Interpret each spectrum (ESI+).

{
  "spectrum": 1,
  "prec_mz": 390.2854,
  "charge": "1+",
  "ions": [[79.0546, 4.3, "C6H7+"], [81.0702, 4.8, "C6H9+"], [83.0858, 37.2, "C6H11+"], [93.0700, 7.4, "C7H9+"], [95.0857, 4.7, "C7H11+"], [97.1013, 23.1, "C7H13+"], [107.0857, 12.7, "C8H11+"], [111.0806, 36.7, "C7H11O+"], [121.1014, 5.0, "C9H13+"], [125.0963, 47.4, "C8H13O+"], [135.0806, 12.9, "C9H11O+"], [135.1170, 6.9, "C10H15+"], [139.0755, 29.0, "C8H11O2+"], [139.1119, 9.9, "C9H15O+"], [143.1069, 10.1, "C8H15O2+"], [153.0913, 14.9, "C9H13O2+"], [153.1275, 6.9, "C10H17O+"], [157.0862, 23.7, "C8H13O3+"], [157.1225, 6.9, "C9H17O2+"], [171.1017, 9.7, "C9H15O3+"], [171.1381, 3.6], [175.0970, 4.0, "C8H15O4+"], [185.1176, 5.5, "C10H17O3+"], [189.1123, 100.0, "C9H17O4+"], [203.1279, 82.7, "C10H19O4+ (C10H21NO2 lost)"], [217.1437, 10.8, "C11H21O4+ (C9H19NO2 lost)"], [231.1592, 3.7], [359.2435, 20.6, "C19H35O6+ (CH5N lost)"]]
}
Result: Composition C20H40NO6+; not identified further. tR 10.7 min.

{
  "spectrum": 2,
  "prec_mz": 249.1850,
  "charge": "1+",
  "ions": [[79.0546, 10.0, "C6H7+ (C10H18O2 lost)"], [81.0702, 18.5, "C6H9+ (C10H16O2 lost)"], [83.0858, 8.4, "C6H11+ (C10H14O2 lost)"], [93.0699, 15.5, "C7H9+ (C9H16O2 lost)"], [95.0492, 8.1, "C6H7O+ (C10H18O lost)"], [95.0857, 27.1, "C7H11+ (C9H14O2 lost)"], [105.0701, 14.6, "C8H9+ (C8H16O2 lost)"], [107.0855, 22.4, "C8H11+ (C8H14O2 lost)"], [109.1014, 18.1, "C8H13+ (C8H12O2 lost)"], [119.0858, 21.6, "C9H11+ (C7H14O2 lost)"], [121.1014, 18.8, "C9H13+ (C7H12O2 lost)"], [123.0807, 8.3, "C8H11O+ (C8H14O lost)"], [123.1168, 12.7, "C9H15+ (C7H10O2 lost)"], [133.1013, 20.7, "C10H13+ (C6H12O2 lost)"], [135.0803, 7.8, "C9H11O+ (C7H14O lost)"], [135.1169, 15.7, "C10H15+ (C6H10O2 lost)"], [147.0805, 11.4, "C10H11O+ (C6H14O lost)"], [147.1171, 18.2, "C11H15+ (C5H10O2 lost)"], [149.0960, 8.9, "C10H13O+ (C6H12O lost)"], [161.0966, 23.7, "C11H13O+ (C5H12O lost)"], [163.1118, 8.4, "C11H15O+ (C5H10O lost)"], [175.1118, 7.6, "C12H15O+ (C4H10O lost)"], [175.1484, 9.9, "C13H19+ (C3H6O2 lost)"], [189.1641, 22.7, "C14H21+ (C2H4O2 lost)"], [193.1228, 8.6, "C12H17O2+ (C4H8 lost)"], [231.1753, 13.6, "C16H23O+ (H2O lost)"], [231.2105, 15.5], [249.1852, 100.0, "C16H25O2+ (precursor)"]]
}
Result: Composition C16H25O2+; not identified further. tR 10.7 min.

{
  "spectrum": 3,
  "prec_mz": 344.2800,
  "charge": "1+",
  "ions": [[81.0702, 2.9], [90.0551, 4.0], [95.0857, 3.6], [97.1014, 2.2], [107.0856, 2.8], [109.1014, 2.4], [115.0392, 2.0], [121.1014, 3.9], [135.1170, 4.0], [137.0963, 2.0], [149.1328, 2.6], [231.2110, 4.9, "C17H27+ (C2H11NO4 lost)"], [249.2215, 16.7, "C17H29O+ (C2H9NO3 lost)"], [259.2056, 2.1], [277.2162, 100.0, "C18H29O2+ (CH9NO2 lost)"], [295.2265, 4.8, "C18H31O3+ (CH7NO lost)"], [309.2422, 2.7], [313.2370, 12.0, "C18H33O4+ (CH5N lost)"], [327.2535, 2.9]]
}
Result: Composition C19H38NO4+; not identified further. tR 10.8 min.

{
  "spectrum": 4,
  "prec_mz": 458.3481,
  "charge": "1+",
  "ions": [[81.0702, 14.5, "C6H9+"], [85.1015, 12.6, "C6H13+"], [89.0599, 82.2], [93.0701, 17.0, "C7H9+"], [95.0857, 22.9, "C7H11+"], [103.0756, 9.8, "C5H11O2+"], [107.0857, 10.6, "C8H11+"], [109.1014, 21.2, "C8H13+"], [119.0856, 11.2, "C9H11+"], [121.0650, 100.0, "C8H9O+"], [121.1013, 13.7, "C9H13+"], [123.1169, 10.6, "C9H15+"], [133.0861, 62.3], [135.0807, 16.4, "C9H11O+"], [135.1171, 9.6, "C10H15+"], [147.0808, 15.2, "C10H11O+"], [149.0965, 10.7, "C10H13O+"], [165.0914, 60.5, "C10H13O2+"], [177.1124, 11.1], [209.1174, 27.6, "C12H17O3+"], [222.0401, 17.1], [236.0557, 34.7], [291.2325, 16.0], [315.1805, 97.8, "C16H27O6+ (C9H21N lost)"], [331.2637, 10.4, "C22H35O2+ (C3H13NO4 lost)"], [377.2693, 20.0, "C23H37O4+ (C2H11NO2 lost)"], [440.2435, 35.7], [441.3218, 19.9, "C25H45O6+ (NH3 lost)"]]
}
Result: Composition C25H48NO6+; not identified further. Likely class: Benzene and substituted derivatives. tR 10.8 min.

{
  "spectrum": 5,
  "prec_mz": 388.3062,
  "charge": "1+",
  "ions": [[81.0702, 58.9, "C6H9+"], [83.0858, 17.9, "C6H11+"], [95.0857, 59.5, "C7H11+"], [97.1013, 16.2, "C7H13+"], [107.0857, 12.4, "C8H11+"], [109.1014, 50.9, "C8H13+"], [111.0442, 16.1, "C6H7O2+"], [115.0755, 11.0, "C6H11O2+"], [121.1014, 25.1, "C9H13+"], [123.1170, 25.6, "C9H15+"], [133.1013, 12.4, "C10H13+"], [135.1170, 18.5, "C10H15+"], [137.1328, 15.0, "C10H17+"], [147.1171, 19.8, "C11H15+"], [149.1328, 20.0, "C11H17+"], [161.1328, 18.7, "C12H17+"], [165.1276, 18.9, "C11H17O+"], [179.1432, 15.7, "C12H19O+"], [243.2115, 26.5, "C18H27+ (C3H15NO5 lost)"], [261.2215, 46.6, "C18H29O+ (C3H13NO4 lost)"], [263.2372, 14.8, "C18H31O+ (C3H11NO4 lost)"], [279.2320, 19.9, "C18H31O2+ (C3H11NO3 lost)"], [289.2161, 51.7, "C19H29O2+ (C2H13NO3 lost)"], [293.2474, 100.0, "C19H33O2+ (C2H9NO3 lost)"], [307.2267, 56.8, "C19H31O3+ (C2H11NO2 lost)"], [321.2790, 11.2], [325.2379, 11.2, "C19H33O4+ (C2H9NO lost)"], [339.2533, 38.9, "C20H35O4+ (CH7NO lost)"]]
}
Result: C21H42NO5+; most likely C21H38O5 as [M+NH4]+. No structure assigned. tR 10.8 min.

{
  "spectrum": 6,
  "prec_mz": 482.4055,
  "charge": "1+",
  "ions": [[81.0702, 4.3, "C6H9+"], [83.0859, 4.7, "C6H11+"], [85.1015, 31.0, "C6H13+"], [87.0445, 3.6], [89.0599, 100.0], [93.0701, 2.9], [95.0855, 5.9, "C7H11+"], [97.0649, 2.9], [97.1013, 5.1, "C7H13+"], [99.1170, 5.0, "C7H15+"], [103.0393, 3.2], [107.0856, 4.7, "C8H11+"], [109.1015, 6.8, "C8H13+"], [111.1169, 5.6, "C8H15+"], [121.1015, 4.5, "C9H13+"], [123.0807, 2.9], [133.0861, 64.5], [149.0237, 4.7], [177.1126, 21.9], [195.1221, 3.5], [221.1380, 3.4], [239.1491, 5.5, "C10H23O6+"], [271.2631, 3.7], [283.1752, 37.2, "C12H27O7+ (C13H29N lost)"], [301.0602, 3.4], [315.2883, 4.1], [447.3501, 5.7], [465.3794, 34.4, "C25H53O7+ (NH3 lost)"]]
}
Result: C25H56NO7+; most likely C25H52O7 as [M+NH4]+. No structure assigned. Likely class: Organooxygen compounds. tR 10.9 min.
Possible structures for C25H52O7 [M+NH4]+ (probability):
- CCCCCCCCCCCCCOCCOCCOCCOCCOCCOCCO: 0.30
- CC(C)CCCCCCCCCCOCCOCCOCCOCCOCCOCCO: 0.09
- other: 0.61

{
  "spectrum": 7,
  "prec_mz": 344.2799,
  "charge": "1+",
  "ions": [[79.0545, 3.5], [81.0702, 7.9, "C6H9+"], [83.0858, 5.9, "C6H11+"], [93.0701, 9.7, "C7H9+"], [95.0857, 8.9, "C7H11+"], [97.1014, 5.9, "C7H13+"], [106.0864, 3.6], [107.0857, 7.4, "C8H11+"], [109.1014, 6.2, "C8H13+"], [119.0857, 4.0, "C9H11+"], [121.1014, 19.9, "C9H13+"], [133.1014, 6.6, "C10H13+"], [135.1170, 13.3, "C10H15+"], [137.0963, 3.1], [147.1170, 5.4, "C11H15+ (C8H23NO4 lost)"], [149.1328, 6.0, "C11H17+ (C8H21NO4 lost)"], [151.1120, 3.2], [161.1328, 4.5, "C12H17+ (C7H21NO4 lost)"], [175.1484, 4.5, "C13H19+ (C6H19NO4 lost)"], [231.2111, 9.6, "C17H27+ (C2H11NO4 lost)"], [241.1954, 4.2, "C18H25+ (CH13NO4 lost)"], [249.2215, 9.9, "C17H29O+ (C2H9NO3 lost)"], [259.2059, 5.6, "C18H27O+ (CH11NO3 lost)"], [277.2162, 67.7, "C18H29O2+ (CH9NO2 lost)"], [295.2265, 17.5, "C18H31O3+ (CH7NO lost)"], [309.2423, 3.5], [313.2371, 100.0, "C18H33O4+ (CH5N lost)"], [327.2532, 3.3]]
}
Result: Composition C19H38NO4+; not identified further. tR 10.9 min.

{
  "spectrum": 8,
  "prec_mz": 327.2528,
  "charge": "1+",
  "ions": [[79.0546, 7.5, "C6H7+"], [81.0702, 20.1, "C6H9+"], [83.0858, 11.5, "C6H11+"], [93.0701, 16.9, "C7H9+"], [95.0857, 22.0, "C7H11+"], [97.0650, 6.3, "C6H9O+"], [97.1014, 11.7, "C7H13+"], [107.0857, 15.2, "C8H11+"], [109.1014, 14.4, "C8H13+"], [119.0857, 8.6, "C9H11+"], [121.1014, 33.8, "C9H13+"], [123.1170, 7.0, "C9H15+"], [133.1014, 11.1, "C10H13+ (C9H22O4 lost)"], [135.1170, 21.1, "C10H15+ (C9H20O4 lost)"], [137.0963, 5.8, "C9H13O+ (C10H22O3 lost)"], [147.1171, 9.6, "C11H15+ (C8H20O4 lost)"], [149.1329, 10.2, "C11H17+ (C8H18O4 lost)"], [159.1173, 5.2, "C12H15+ (C7H20O4 lost)"], [161.1328, 8.8, "C12H17+ (C7H18O4 lost)"], [175.1484, 8.3, "C13H19+ (C6H16O4 lost)"], [231.2111, 12.8, "C17H27+ (C2H8O4 lost)"], [241.1955, 6.3, "C18H25+ (CH10O4 lost)"], [249.2215, 15.8, "C17H29O+ (C2H6O3 lost)"], [253.2168, 8.9, "C16H29O2+ (C3H6O2 lost)"], [259.2058, 8.8, "C18H27O+ (CH8O3 lost)"], [277.2162, 100.0, "C18H29O2+ (CH6O2 lost)"], [295.2266, 33.0, "C18H31O3+ (CH4O lost)"], [313.2370, 68.7, "C18H33O4+ (CH2 lost)"]]
}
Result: Composition C19H35O4+; not identified further. Likely class: Fatty Acyls. tR 10.9 min.

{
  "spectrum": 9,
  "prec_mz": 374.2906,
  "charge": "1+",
  "ions": [[81.0701, 21.7, "C6H9+"], [83.0858, 18.1, "C6H11+"], [93.0701, 8.3, "C7H9+"], [95.0857, 28.8, "C7H11+"], [97.1015, 14.0, "C7H13+"], [107.0857, 12.2, "C8H11+"], [109.1014, 21.8, "C8H13+"], [111.0441, 14.2, "C6H7O2+"], [111.0808, 7.0, "C7H11O+"], [111.1171, 14.3, "C8H15+"], [117.0546, 14.9, "C5H9O3+"], [121.1014, 20.6, "C9H13+"], [123.1171, 12.5, "C9H15+"], [127.1120, 21.0, "C8H15O+"], [133.1016, 7.7, "C10H13+"], [135.1170, 19.8, "C10H15+"], [137.1326, 7.1, "C10H17+"], [139.1120, 7.9, "C9H15O+"], [163.1122, 8.5, "C11H15O+"], [195.1749, 10.6, "C13H23O+ (C7H17NO4 lost)"], [197.1903, 23.7, "C13H25O+ (C7H15NO4 lost)"], [211.2059, 8.4, "C14H27O+ (C6H13NO4 lost)"], [237.2216, 15.7, "C16H29O+ (C4H11NO4 lost)"], [265.2164, 26.9, "C17H29O2+ (C3H11NO3 lost)"], [275.2002, 13.8, "C18H27O2+ (C2H13NO3 lost)"], [293.2113, 58.1, "C18H29O3+ (C2H11NO2 lost)"], [311.2215, 100.0, "C18H31O4+ (C2H9NO lost)"], [325.2371, 24.5, "C19H33O4+ (CH7NO lost)"]]
}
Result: C20H40NO5+; most likely C20H36O5 as [M+NH4]+. No structure assigned. tR 10.9 min.

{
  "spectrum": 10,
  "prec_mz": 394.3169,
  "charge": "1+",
  "ions": [[85.1014, 11.8, "C6H13+"], [87.0442, 5.0, "C4H7O2+"], [89.0599, 35.6, "C4H9O2+"], [103.0755, 2.6], [107.0705, 2.1], [117.0548, 100.0, "C5H9O3+"], [133.0861, 13.5, "C6H13O3+"], [149.0236, 5.9], [151.0968, 2.2], [161.0812, 3.5], [163.0967, 6.0, "C7H15O4+"], [177.1124, 2.6], [195.1229, 22.5, "C8H19O5+ (C12H25NO lost)"], [223.1180, 17.1, "C9H19O6+ (C11H25N lost)"], [243.2320, 3.9], [377.3273, 6.7]]
}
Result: C20H44NO6+; most likely C20H40O6 as [M+NH4]+. No structure assigned. Likely class: Carboxylic acids and derivatives. tR 11.0 min.
Possible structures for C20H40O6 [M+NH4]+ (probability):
- CCCCCCCCCCCOCCOCCOCCOCC(=O)OC (in silico): 0.12
- other: 0.88

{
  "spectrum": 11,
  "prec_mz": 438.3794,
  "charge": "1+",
  "ions": [[83.0857, 2.0], [85.1015, 23.8, "C6H13+"], [87.0442, 2.7], [89.0599, 100.0], [95.0857, 2.2], [97.1016, 2.8], [99.1169, 2.9], [105.0337, 3.0], [107.0704, 2.5], [109.1014, 2.7], [117.0548, 11.3, "C5H9O3+"], [133.0861, 67.8], [149.0238, 3.1], [151.0969, 6.3, "C6H15O4+"], [177.1125, 12.3], [195.1231, 4.9, "C8H19O5+"], [221.1178, 7.5], [239.1493, 57.5, "C10H23O6+ (C13H29N lost)"], [421.3533, 24.2, "C23H49O6+ (NH3 lost)"]]
}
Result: C23H52NO6+; most likely C23H48O6 as [M+NH4]+. No structure assigned. Likely class: Organooxygen compounds. tR 11.0 min.
Possible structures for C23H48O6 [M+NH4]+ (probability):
- 2-[2-[2-[2-(2-tridecoxyethoxy)ethoxy]ethoxy]ethoxy]ethanol, CCCCCCCCCCCCCOCCOCCOCCOCCOCCO: 0.30
- other: 0.70

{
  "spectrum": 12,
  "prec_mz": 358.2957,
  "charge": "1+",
  "ions": [[81.0702, 25.1, "C6H9+"], [83.0859, 15.7, "C6H11+"], [93.0700, 15.6, "C7H9+"], [95.0859, 30.0, "C7H11+"], [97.0651, 5.8, "C6H9O+"], [97.1011, 12.5, "C7H13+"], [105.0702, 6.1, "C8H9+"], [107.0858, 15.1, "C8H11+"], [109.1016, 22.8, "C8H13+"], [119.0861, 12.5, "C9H11+"], [120.0657, 17.2], [121.1012, 27.8, "C9H13+"], [123.1172, 12.1, "C9H15+"], [133.1013, 13.3, "C10H13+"], [135.1169, 22.6, "C10H15+"], [137.0963, 6.1, "C9H13O+"], [161.1331, 10.5, "C12H17+ (C8H23NO4 lost)"], [245.2270, 5.8, "C18H29+ (C2H11NO4 lost)"], [249.2216, 11.4, "C17H29O+ (C3H11NO3 lost)"], [263.2372, 17.3, "C18H31O+ (C2H9NO3 lost)"], [267.2325, 6.0, "C17H31O2+ (C3H9NO2 lost)"], [277.2155, 14.5, "C18H29O2+ (C2H11NO2 lost)"], [281.2482, 16.5, "C18H33O2+ (C2H7NO2 lost)"], [291.2318, 100.0, "C19H31O2+ (CH9NO2 lost)"], [294.2433, 22.0, "C18H32NO2+ (C2H8O2 lost)"], [309.2424, 59.4, "C19H33O3+ (CH7NO lost)"], [323.2598, 24.1, "C20H35O3+ (H2O + NH3 lost)"], [327.2535, 86.2, "C19H35O4+ (CH5N lost)"]]
}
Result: Composition C20H40NO4+; not identified further. tR 11.0 min.

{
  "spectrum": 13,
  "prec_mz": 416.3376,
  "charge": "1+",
  "ions": [[81.0702, 13.8, "C6H9+"], [83.0858, 4.9, "C6H11+"], [93.0701, 5.9, "C7H9+"], [95.0857, 16.5, "C7H11+"], [97.1013, 5.0, "C7H13+"], [107.0856, 6.2, "C8H11+"], [109.1014, 12.3, "C8H13+"], [119.0857, 5.3, "C9H11+"], [121.1014, 12.6, "C9H13+"], [123.1170, 6.8, "C9H15+"], [131.0858, 5.3, "C10H11+"], [133.1013, 6.3, "C10H13+"], [135.1170, 8.9, "C10H15+"], [147.1172, 5.9, "C11H15+"], [149.1327, 5.4, "C11H17+"], [161.1328, 6.5, "C12H17+"], [175.1482, 5.5, "C13H19+"], [189.1640, 3.7], [271.2423, 5.7, "C20H31+ (C3H15NO5 lost)"], [289.2526, 11.1, "C20H33O+ (C3H13NO4 lost)"], [299.2370, 9.3, "C21H31O+ (C2H15NO4 lost)"], [307.2630, 9.3, "C20H35O2+ (C3H11NO3 lost)"], [317.2478, 49.5, "C21H33O2+ (C2H13NO3 lost)"], [321.2789, 6.9, "C21H37O2+ (C2H9NO3 lost)"], [335.2582, 100.0, "C21H35O3+ (C2H11NO2 lost)"], [349.2744, 5.9, "C22H37O3+ (CH9NO2 lost)"], [367.2849, 41.2, "C22H39O4+ (CH7NO lost)"], [385.2961, 5.8, "C22H41O5+ (CH5N lost)"]]
}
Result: C23H46NO5+; most likely C23H42O5 as [M+NH4]+. No structure assigned. tR 11.1 min.

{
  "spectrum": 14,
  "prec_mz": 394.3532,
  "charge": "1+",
  "ions": [[85.1014, 14.2, "C6H13+"], [89.0599, 86.9], [107.0704, 7.6, "C4H11O3+"], [133.0861, 52.0], [151.0968, 9.6, "C6H15O4+"], [177.1127, 10.6], [195.1230, 100.0, "C8H19O5+ (C13H29N lost)"], [233.1184, 3.0], [377.3272, 14.6, "C21H45O5+ (NH3 lost)"]]
}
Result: C21H48NO5+; most likely C21H44O5 as [M+NH4]+. No structure assigned. tR 11.1 min.
Possible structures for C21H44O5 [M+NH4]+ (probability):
- 2-[2-[2-(2-tridecoxyethoxy)ethoxy]ethoxy]ethanol, CCCCCCCCCCCCCOCCOCCOCCOCCO: 0.13
- 2-[2-[2-(2-tridecan-7-yloxyethoxy)ethoxy]ethoxy]ethanol, CCCCCCC(CCCCCC)OCCOCCOCCOCCO: 0.06
- CCCCCCCCCCCC(C)OCCOCCOCCOCCO (in silico): 0.04
- other: 0.77

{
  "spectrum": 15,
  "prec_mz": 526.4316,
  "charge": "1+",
  "ions": [[76.0397, 7.7], [81.0702, 6.3, "C6H9+"], [83.0860, 5.7, "C6H11+"], [85.1016, 17.6, "C6H13+"], [89.0599, 100.0], [93.0701, 2.7], [95.0858, 4.9, "C7H11+"], [97.1013, 7.8, "C7H13+"], [99.1169, 3.0], [105.0702, 2.4], [107.0858, 4.5, "C8H11+"], [109.1013, 7.3, "C8H13+"], [111.1169, 6.4, "C8H15+"], [121.1013, 5.1, "C9H13+"], [123.0811, 2.4], [123.1169, 3.2], [125.0962, 6.0, "C8H13O+"], [133.0861, 58.3], [149.1325, 5.3, "C11H17+"], [155.1068, 2.5], [177.1127, 16.0], [271.2637, 6.3, "C17H35O2+"], [283.1746, 2.5], [298.2362, 2.4], [315.2899, 3.3], [327.2026, 19.7, "C14H31O8+ (C13H29N lost)"], [447.3466, 2.9], [509.4057, 13.4, "C27H57O8+ (NH3 lost)"]]
}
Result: C27H60NO8+; most likely C27H56O8 as [M+NH4]+. No structure assigned. Likely class: Organooxygen compounds. tR 11.1 min.
Possible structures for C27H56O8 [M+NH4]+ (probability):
- CCCCCCCCCCCCCOCCOCCOCCOCCOCCOCCOCCO: 0.19
- CCCCCCCCCCCC(C)OCCOCCOCCOCCOCCOCCOCCO (in silico): 0.10
- other: 0.71

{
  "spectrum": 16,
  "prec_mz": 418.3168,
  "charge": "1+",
  "ions": [[81.0701, 30.6, "C6H9+"], [83.0494, 17.1, "C5H7O+"], [83.0858, 17.6, "C6H11+"], [89.0598, 18.9], [93.0700, 12.0, "C7H9+"], [95.0856, 33.6, "C7H11+"], [97.0650, 12.3, "C6H9O+"], [97.1014, 18.8, "C7H13+"], [101.0600, 49.6, "C5H9O2+"], [109.1013, 40.2, "C8H13+"], [111.0443, 67.1, "C6H7O2+"], [115.0390, 13.7, "C5H7O3+"], [115.0755, 40.4, "C6H11O2+"], [121.1011, 18.8, "C9H13+"], [123.1173, 22.6, "C9H15+"], [125.0962, 11.4, "C8H13O+"], [129.0548, 100.0, "C6H9O3+"], [135.1167, 13.0, "C10H15+"], [143.0706, 52.4, "C7H11O3+"], [149.0235, 16.3, "C8H5O3+"], [151.0967, 13.5, "C6H15O4+"], [161.0812, 56.2, "C7H13O4+"], [163.1483, 13.7, "C12H19+"], [175.1482, 11.7, "C13H19+"], [201.1489, 18.6, "C11H21O3+"], [255.2313, 13.8, "C16H31O2+ (C6H13NO4 lost)"], [319.2592, 14.0], [351.2890, 20.3]]
}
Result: C22H44NO6+; most likely C22H40O6 as [M+NH4]+. No structure assigned. Likely class: Fatty Acyls. tR 11.1 min.

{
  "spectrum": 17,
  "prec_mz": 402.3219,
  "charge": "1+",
  "ions": [[81.0702, 16.2, "C6H9+"], [83.0859, 11.3, "C6H11+"], [93.0701, 7.0, "C7H9+"], [95.0857, 20.5, "C7H11+"], [97.1013, 8.1, "C7H13+"], [99.0443, 2.8], [107.0857, 8.0, "C8H11+"], [109.1013, 13.1, "C8H13+"], [111.0443, 22.4, "C6H7O2+"], [115.0390, 2.8], [119.0857, 3.0], [121.1016, 13.8, "C9H13+"], [123.1171, 5.2, "C9H15+"], [129.0546, 5.2, "C6H9O3+"], [135.1170, 12.0, "C10H15+"], [137.1328, 2.8], [147.1173, 5.0, "C11H15+"], [149.1327, 7.3, "C11H17+"], [239.2364, 2.8], [265.2529, 14.4, "C18H33O+ (C4H11NO4 lost)"], [275.2374, 7.7, "C19H31O+ (C3H13NO4 lost)"], [285.2210, 2.7], [293.2474, 20.7, "C19H33O2+ (C3H11NO3 lost)"], [303.2316, 28.1, "C20H31O2+ (C2H13NO3 lost)"], [321.2428, 77.4, "C20H33O3+ (C2H11NO2 lost)"], [335.2569, 5.2], [339.2537, 100.0, "C20H35O4+ (C2H9NO lost)"], [353.2702, 19.0, "C21H37O4+ (CH7NO lost)"]]
}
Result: C22H44NO5+; most likely C22H40O5 as [M+NH4]+. No structure assigned. tR 11.2 min.

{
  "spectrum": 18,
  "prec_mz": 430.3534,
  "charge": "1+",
  "ions": [[81.0703, 16.7, "C6H9+"], [83.0858, 6.3, "C6H11+"], [93.0702, 5.5, "C7H9+"], [95.0858, 23.1, "C7H11+"], [97.1014, 8.2, "C7H13+"], [107.0857, 7.3, "C8H11+"], [109.1014, 17.1, "C8H13+"], [121.1015, 13.3, "C9H13+"], [123.1172, 8.1, "C9H15+"], [125.0963, 5.1, "C8H13O+"], [131.0858, 5.7, "C10H11+"], [133.1013, 6.1, "C10H13+"], [135.1170, 6.9, "C10H15+"], [147.1172, 4.8, "C11H15+"], [153.0913, 5.1, "C9H13O2+"], [161.1328, 4.5, "C12H17+"], [175.1480, 4.7, "C13H19+"], [189.1637, 4.7, "C14H21+"], [203.1277, 4.9, "C10H19O4+"], [285.2572, 4.7, "C21H33+ (C3H15NO5 lost)"], [303.2685, 10.9, "C21H35O+ (C3H13NO4 lost)"], [313.2521, 9.4, "C22H33O+ (C2H15NO4 lost)"], [321.2791, 8.0, "C21H37O2+ (C3H11NO3 lost)"], [331.2634, 55.3, "C22H35O2+ (C2H13NO3 lost)"], [335.2949, 9.8, "C22H39O2+ (C2H9NO3 lost)"], [349.2747, 100.0, "C22H37O3+ (C2H11NO2 lost)"], [363.2890, 8.6, "C23H39O3+ (CH9NO2 lost)"], [381.3009, 39.4, "C23H41O4+ (CH7NO lost)"]]
}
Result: Composition C24H48NO5+; not identified further. tR 11.2 min.

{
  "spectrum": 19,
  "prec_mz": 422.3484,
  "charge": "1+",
  "ions": [[81.0703, 4.8, "C6H9+"], [83.0858, 6.2, "C6H11+"], [85.1014, 33.9, "C6H13+"], [87.0442, 32.0, "C4H7O2+"], [89.0600, 80.2], [97.1015, 10.4, "C7H13+"], [99.0442, 12.1, "C5H7O2+"], [99.1170, 4.8, "C7H15+"], [103.0392, 13.9, "C4H7O3+"], [107.0706, 6.2, "C4H11O3+"], [107.0856, 5.5, "C8H11+"], [109.1015, 14.7, "C8H13+"], [117.0549, 69.3, "C5H9O3+"], [121.1014, 5.5, "C9H13+"], [127.1122, 11.7, "C8H15O+"], [133.0861, 46.1], [149.0237, 66.3], [163.0969, 14.9, "C7H15O4+"], [167.0347, 16.6], [177.1129, 6.0], [195.1231, 100.0, "C8H19O5+"], [205.1075, 9.9, "C9H17O5+"], [223.1182, 36.5, "C9H19O6+ (C13H29N lost)"], [345.2777, 4.8], [355.2653, 6.1], [373.2753, 4.8], [377.3271, 18.0, "C21H45O5+ (CH3NO lost)"], [387.2879, 4.3]]
}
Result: C22H48NO6+; most likely C22H44O6 as [M+NH4]+. No structure assigned. tR 11.2 min.

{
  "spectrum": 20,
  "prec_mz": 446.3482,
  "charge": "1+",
  "ions": [[81.0702, 16.7, "C6H9+"], [83.0858, 10.0, "C6H11+"], [93.0701, 12.5, "C7H9+"], [95.0857, 15.0, "C7H11+"], [97.0651, 11.4, "C6H9O+"], [97.1013, 12.0, "C7H13+"], [107.0858, 17.1, "C8H11+"], [109.1014, 6.9, "C8H13+"], [111.0806, 7.5, "C7H11O+"], [111.1171, 9.2, "C8H15+"], [121.1014, 28.2, "C9H13+"], [125.0964, 15.5, "C8H13O+"], [135.1171, 47.8, "C10H15+"], [139.1121, 30.0, "C9H15O+"], [145.1015, 6.8, "C11H13+"], [149.1329, 13.1, "C11H17+"], [153.1277, 39.0, "C10H17O+"], [163.1119, 12.2, "C11H15O+"], [167.1440, 7.9, "C11H19O+"], [181.1225, 6.7, "C11H17O2+"], [189.1123, 8.4, "C9H17O4+"], [203.1280, 19.9, "C10H19O4+"], [217.1439, 61.9, "C11H21O4+"], [231.1595, 100.0, "C12H23O4+"], [245.1752, 21.1, "C13H25O4+"], [259.1904, 12.2, "C14H27O4+ (C10H21NO2 lost)"], [305.2479, 7.8], [415.3076, 9.2, "C23H43O6+ (CH5N lost)"]]
}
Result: C24H48NO6+; most likely C24H44O6 as [M+NH4]+. No structure assigned. Likely class: Fatty Acyls. tR 11.3 min.

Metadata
Source given for the study: environmental samples
MS platform: Q-Exactive
Preparation in this study: Dissolved organic matter extracts analysed by untargeted LC-MS/MS on a Q-Exactive instrument.
Study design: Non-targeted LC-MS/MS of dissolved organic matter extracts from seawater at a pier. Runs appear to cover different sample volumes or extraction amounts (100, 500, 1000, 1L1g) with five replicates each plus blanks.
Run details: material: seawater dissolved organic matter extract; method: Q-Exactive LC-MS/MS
Study: DOM Scripps Pier - 02162016
Repository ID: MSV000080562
